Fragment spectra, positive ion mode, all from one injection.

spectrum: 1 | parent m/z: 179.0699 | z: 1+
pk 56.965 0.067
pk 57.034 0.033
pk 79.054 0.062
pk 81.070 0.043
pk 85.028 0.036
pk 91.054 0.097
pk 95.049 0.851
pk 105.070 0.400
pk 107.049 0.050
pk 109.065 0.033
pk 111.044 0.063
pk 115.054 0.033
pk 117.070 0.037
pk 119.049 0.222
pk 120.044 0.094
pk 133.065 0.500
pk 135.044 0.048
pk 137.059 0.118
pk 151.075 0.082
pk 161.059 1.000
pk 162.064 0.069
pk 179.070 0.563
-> Ion formula C10H11O3+; adduct and structure open. Estimated probability 1.00. Eluted at 2.2 min.
Assigned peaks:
- 179.070: C10H11O3+ (precursor)
- 161.059: C10H9O2+
- 151.075: C9H11O2+
- 137.059: C8H9O2+
- 135.044: C8H7O2+
- 133.065: C9H9O+
- 119.049: C8H7O+
- 111.044: C6H7O2+
- 107.049: C7H7O+
- 105.070: C8H9+
- 95.049: C6H7O+
- 91.054: C7H7+
- 81.070: C6H9+
- 79.054: C6H7+

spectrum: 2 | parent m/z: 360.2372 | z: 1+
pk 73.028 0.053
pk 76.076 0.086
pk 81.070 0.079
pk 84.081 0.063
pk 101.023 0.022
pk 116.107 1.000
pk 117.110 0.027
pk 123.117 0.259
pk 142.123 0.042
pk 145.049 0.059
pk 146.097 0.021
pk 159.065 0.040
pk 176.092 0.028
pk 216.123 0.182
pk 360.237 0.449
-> Ion C18H34NO6+, likely [M+H]+ of C18H33NO6; structure open. Estimated probability 0.95. Eluted at 2.2 min.
Assigned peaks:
- 360.237: C18H34NO6+ (precursor)
- 216.123: C10H18NO4+
- 145.049: C6H9O4+
- 142.123: C8H16NO+
- 123.117: C9H15+
- 116.107: C6H14NO+
- 84.081: C5H10N+
- 81.070: C6H9+
- 76.076: C3H10NO+
- 73.028: C3H5O2+

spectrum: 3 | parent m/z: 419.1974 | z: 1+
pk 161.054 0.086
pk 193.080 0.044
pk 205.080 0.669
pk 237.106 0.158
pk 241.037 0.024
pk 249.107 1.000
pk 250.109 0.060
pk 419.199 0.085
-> No annotation. Eluted at 2.2 min.

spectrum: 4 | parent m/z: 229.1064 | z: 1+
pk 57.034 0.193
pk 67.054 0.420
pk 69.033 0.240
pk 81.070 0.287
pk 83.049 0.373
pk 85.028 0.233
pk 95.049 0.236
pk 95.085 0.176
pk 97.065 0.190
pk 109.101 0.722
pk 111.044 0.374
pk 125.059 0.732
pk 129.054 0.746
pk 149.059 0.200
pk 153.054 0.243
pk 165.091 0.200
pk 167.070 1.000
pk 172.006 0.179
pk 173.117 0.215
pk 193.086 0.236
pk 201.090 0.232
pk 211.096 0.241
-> C11H17O5+ fits the precursor and fragments; [M+H]+ of C11H16O5. Structure not assigned. Eluted at 2.2 min.
Assigned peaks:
- 211.096: C11H15O4+
- 193.086: C11H13O3+
- 173.117: C9H17O3+
- 167.070: C9H11O3+
- 165.091: C10H13O2+
- 153.054: C8H9O3+
- 149.059: C9H9O2+
- 129.054: C6H9O3+
- 125.059: C7H9O2+
- 111.044: C6H7O2+
- 109.101: C8H13+
- 97.065: C6H9O+
- 95.085: C7H11+
- 95.049: C6H7O+
- 85.028: C4H5O2+
- 83.049: C5H7O+
- 81.070: C6H9+
- 69.033: C4H5O+
- 67.054: C5H7+
- 57.034: C3H5O+

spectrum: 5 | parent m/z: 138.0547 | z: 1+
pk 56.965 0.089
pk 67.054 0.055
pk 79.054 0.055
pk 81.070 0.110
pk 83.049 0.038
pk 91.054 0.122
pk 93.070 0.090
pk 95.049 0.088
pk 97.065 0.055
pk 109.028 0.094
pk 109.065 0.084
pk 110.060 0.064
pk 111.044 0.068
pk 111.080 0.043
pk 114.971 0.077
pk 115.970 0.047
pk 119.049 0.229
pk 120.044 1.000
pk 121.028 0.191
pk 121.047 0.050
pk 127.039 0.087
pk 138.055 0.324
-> Ion formula C7H8NO2+; adduct and structure open. Estimated probability 1.00. Eluted at 2.3 min.
Assigned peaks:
- 138.055: C7H8NO2+ (precursor)
- 121.028: C7H5O2+
- 120.044: C7H6NO+
- 111.044: C6H7O2+
- 110.060: C6H8NO+
- 109.028: C6H5O2+
- 95.049: C6H7O+
- 79.054: C6H7+
- 67.054: C5H7+

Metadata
Source: Alternaria
Instrument: Q Exactive
Preparation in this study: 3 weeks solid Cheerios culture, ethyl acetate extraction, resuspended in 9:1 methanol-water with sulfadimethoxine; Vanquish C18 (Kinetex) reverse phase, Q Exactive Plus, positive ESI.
Extract: ethyl acetate
Material: fungal culture extract
Time: 3 weeks
Method: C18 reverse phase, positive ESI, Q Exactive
Study: Chemical and Genetic Fungal Diversity
